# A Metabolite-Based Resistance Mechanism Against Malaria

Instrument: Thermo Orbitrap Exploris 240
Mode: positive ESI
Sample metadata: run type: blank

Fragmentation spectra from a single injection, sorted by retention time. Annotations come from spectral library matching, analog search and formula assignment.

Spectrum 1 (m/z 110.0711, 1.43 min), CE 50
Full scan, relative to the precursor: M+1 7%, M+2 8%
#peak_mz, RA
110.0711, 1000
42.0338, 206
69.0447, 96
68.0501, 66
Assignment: Ion formula C5H8N3+; adduct and structure open. Confidence 1.00.

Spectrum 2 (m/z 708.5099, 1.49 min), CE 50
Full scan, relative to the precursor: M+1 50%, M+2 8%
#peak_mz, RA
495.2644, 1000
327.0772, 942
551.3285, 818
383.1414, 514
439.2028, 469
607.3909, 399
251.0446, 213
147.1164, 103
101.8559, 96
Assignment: No confident match or formula.

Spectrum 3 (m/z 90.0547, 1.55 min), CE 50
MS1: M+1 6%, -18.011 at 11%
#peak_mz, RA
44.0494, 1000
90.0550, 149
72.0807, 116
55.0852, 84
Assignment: Ion formula C3H8NO2+; adduct and structure open. Confidence 1.00.
Structure candidates for C3H7NO2 [M+H]+, most likely first: Alanine, CC(N)C(=O)O 0.26 | Sarcosine, CNCC(=O)O 0.04 | something else 0.70

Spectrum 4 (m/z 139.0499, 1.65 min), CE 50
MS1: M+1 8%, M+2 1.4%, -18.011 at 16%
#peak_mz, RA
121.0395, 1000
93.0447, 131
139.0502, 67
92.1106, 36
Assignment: Ion C6H7N2O2+, likely [M+H]+ of C6H6N2O2; structure open. Confidence 0.99.
Structure candidates for C6H6N2O2 [M+H]+, most likely first: Urocanic acid, O=C(O)C=Cc1cnc[nH]1 0.47 | something else 0.53

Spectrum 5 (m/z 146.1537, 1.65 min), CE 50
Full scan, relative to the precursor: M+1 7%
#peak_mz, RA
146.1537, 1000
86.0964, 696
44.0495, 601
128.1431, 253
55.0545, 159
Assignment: Ion C8H20NO+, likely [M+H]+ of C8H19NO; structure open. Class: Organonitrogen compounds. Confidence 0.98.
Structure candidates for C8H19NO [M+H]+, most likely first: N,N-dibutylhydroxylamine, CCCCN(O)CCCC 0.07 | 4-(butylamino)butan-2-ol, CCCCNCCC(C)O 0.06 | something else 0.87

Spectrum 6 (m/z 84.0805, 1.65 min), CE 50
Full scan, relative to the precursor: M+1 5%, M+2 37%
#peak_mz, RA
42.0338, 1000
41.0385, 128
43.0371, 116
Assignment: Ion formula C5H10N+; adduct and structure open. May be an in-source fragment. Confidence 0.98.

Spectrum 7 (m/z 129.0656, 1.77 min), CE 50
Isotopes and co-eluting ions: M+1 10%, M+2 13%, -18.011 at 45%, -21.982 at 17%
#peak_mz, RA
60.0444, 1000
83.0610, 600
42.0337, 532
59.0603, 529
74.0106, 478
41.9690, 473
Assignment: Ion formula C5H9N2O2+; adduct and structure open. Confidence 1.00.

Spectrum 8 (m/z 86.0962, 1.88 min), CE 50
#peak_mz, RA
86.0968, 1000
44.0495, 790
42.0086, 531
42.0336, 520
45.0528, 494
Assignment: Ion formula C5H12N+; adduct and structure open. Confidence 1.00.

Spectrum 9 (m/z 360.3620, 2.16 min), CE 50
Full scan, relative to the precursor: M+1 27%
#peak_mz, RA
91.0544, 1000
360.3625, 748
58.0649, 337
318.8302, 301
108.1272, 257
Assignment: Ion formula C25H46N+; adduct and structure open. Class: Benzene and substituted derivatives. Confidence 1.00.

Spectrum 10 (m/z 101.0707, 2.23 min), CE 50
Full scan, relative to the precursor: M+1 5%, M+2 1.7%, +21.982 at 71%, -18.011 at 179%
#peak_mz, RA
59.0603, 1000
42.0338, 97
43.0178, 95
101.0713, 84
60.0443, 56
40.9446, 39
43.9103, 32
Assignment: Ion C4H9N2O+, likely [M+H]+ of C4H8N2O; structure open. Confidence 0.99.

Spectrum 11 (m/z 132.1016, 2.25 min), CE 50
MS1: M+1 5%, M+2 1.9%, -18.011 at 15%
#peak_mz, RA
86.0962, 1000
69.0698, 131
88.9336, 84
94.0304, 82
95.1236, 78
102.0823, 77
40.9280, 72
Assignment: Ion C6H14NO2+, likely [M+H]+ of C6H13NO2; structure open. Class: Carboxylic acids and derivatives. Confidence 0.97.
Structure candidates for C6H13NO2 [M+H]+, most likely first: Leucine, CC(C)CC(N)C(=O)O 0.26 | Isoleucine, CCC(C)C(N)C(=O)O 0.08 | Norleucine, CCCCC(N)C(=O)O 0.06 | something else 0.60

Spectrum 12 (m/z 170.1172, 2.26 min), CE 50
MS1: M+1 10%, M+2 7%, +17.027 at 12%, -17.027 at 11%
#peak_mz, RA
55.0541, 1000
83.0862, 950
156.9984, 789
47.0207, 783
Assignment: Ion formula C9H16NO2+; adduct and structure open. Confidence 0.97.

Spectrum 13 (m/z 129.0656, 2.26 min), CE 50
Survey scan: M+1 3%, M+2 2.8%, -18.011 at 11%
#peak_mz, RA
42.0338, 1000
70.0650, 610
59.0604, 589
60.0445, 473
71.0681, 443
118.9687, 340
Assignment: Ion formula C5H9N2O2+; adduct and structure open. Confidence 0.98.

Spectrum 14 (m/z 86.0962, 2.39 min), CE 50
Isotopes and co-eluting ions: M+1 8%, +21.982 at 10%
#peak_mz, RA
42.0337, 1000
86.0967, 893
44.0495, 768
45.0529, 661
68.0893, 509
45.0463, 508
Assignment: Ion formula C5H12N+; adduct and structure open. May be an in-source fragment. Confidence 0.96.

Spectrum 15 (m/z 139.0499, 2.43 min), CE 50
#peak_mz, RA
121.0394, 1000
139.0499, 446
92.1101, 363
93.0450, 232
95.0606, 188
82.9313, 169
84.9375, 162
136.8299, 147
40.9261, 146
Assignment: Ion C6H7N2O2+, likely [M+H]+ of C6H6N2O2; structure open. Confidence 0.95.
Structure candidates for C6H6N2O2 [M+H]+, most likely first: Urocanic acid, O=C(O)C=Cc1cnc[nH]1 0.45 | 2-aminonicotinic acid, Nc1ncccc1C(=O)O 0.05 | something else 0.50

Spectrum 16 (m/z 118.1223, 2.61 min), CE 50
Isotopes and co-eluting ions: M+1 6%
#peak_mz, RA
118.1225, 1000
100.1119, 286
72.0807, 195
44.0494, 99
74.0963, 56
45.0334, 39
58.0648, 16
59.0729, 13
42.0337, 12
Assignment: Putatively N,N-Diethylethanolamine (C6H15NO, [M+H]+): CCN(CC)CCO. Compound class: Organic nitrogen compounds > Organonitrogen compounds.

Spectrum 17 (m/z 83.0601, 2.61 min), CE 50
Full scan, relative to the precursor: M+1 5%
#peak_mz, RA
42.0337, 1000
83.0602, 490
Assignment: Ion formula C4H7N2+; adduct and structure open. Confidence 0.99.

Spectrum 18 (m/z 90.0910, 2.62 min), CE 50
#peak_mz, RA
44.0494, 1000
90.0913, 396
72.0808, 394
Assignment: Ion C4H12NO+, likely [M+H]+ of C4H11NO; structure open. Class: Organonitrogen compounds. Confidence 0.99.
Structure candidates for C4H11NO [M+H]+, most likely first: Dimethylethanolamine, CN(C)CCO 0.38 | 2-(ethylamino)ethanol, CCNCCO 0.12 | 3-(methylamino)propan-1-ol, CNCCCO 0.04 | something else 0.46

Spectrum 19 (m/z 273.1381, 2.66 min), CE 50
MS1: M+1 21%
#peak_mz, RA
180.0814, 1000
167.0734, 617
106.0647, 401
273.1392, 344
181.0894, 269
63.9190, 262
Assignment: Ion formula C19H17N2+; adduct and structure open. Confidence 0.99.
Structure candidates for C19H16N2 [M+H]+, most likely first: 9-(2-pyridin-2-ylethyl)carbazole, c1ccc(CCn2c3ccccc3c3ccccc32)nc1 0.08 | 9-(2-pyridin-4-ylethyl)carbazole, c1ccc2c(c1)c1ccccc1n2CCc1ccncc1 0.06 | something else 0.86

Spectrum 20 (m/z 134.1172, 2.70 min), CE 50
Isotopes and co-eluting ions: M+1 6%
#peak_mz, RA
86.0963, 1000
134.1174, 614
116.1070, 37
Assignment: Ion formula C6H16NO2+; adduct and structure open. Class: Organonitrogen compounds. Confidence 1.00.

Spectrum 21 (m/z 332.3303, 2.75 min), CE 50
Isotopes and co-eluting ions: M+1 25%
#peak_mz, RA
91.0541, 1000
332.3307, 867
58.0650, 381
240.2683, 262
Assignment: [M]+ of C23H42N: Benzyl-dimethyl-tetradecylammonium, CCCCCCCCCCCCCC[N+](C)(C)Cc1ccccc1, or an isomer much like it. Class: Benzene and substituted derivatives. Confidence 0.97.
Structure candidates for C23H42N [M]+, most likely first: Benzyl-dimethyl-tetradecylammonium, CCCCCCCCCCCCCC[N+](C)(C)Cc1ccccc1 0.97 | something else 0.03

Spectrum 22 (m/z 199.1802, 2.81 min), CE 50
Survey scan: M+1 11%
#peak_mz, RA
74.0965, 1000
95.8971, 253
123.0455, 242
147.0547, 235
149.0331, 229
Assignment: Ion formula C11H23N2O+; adduct and structure open. Confidence 0.90.
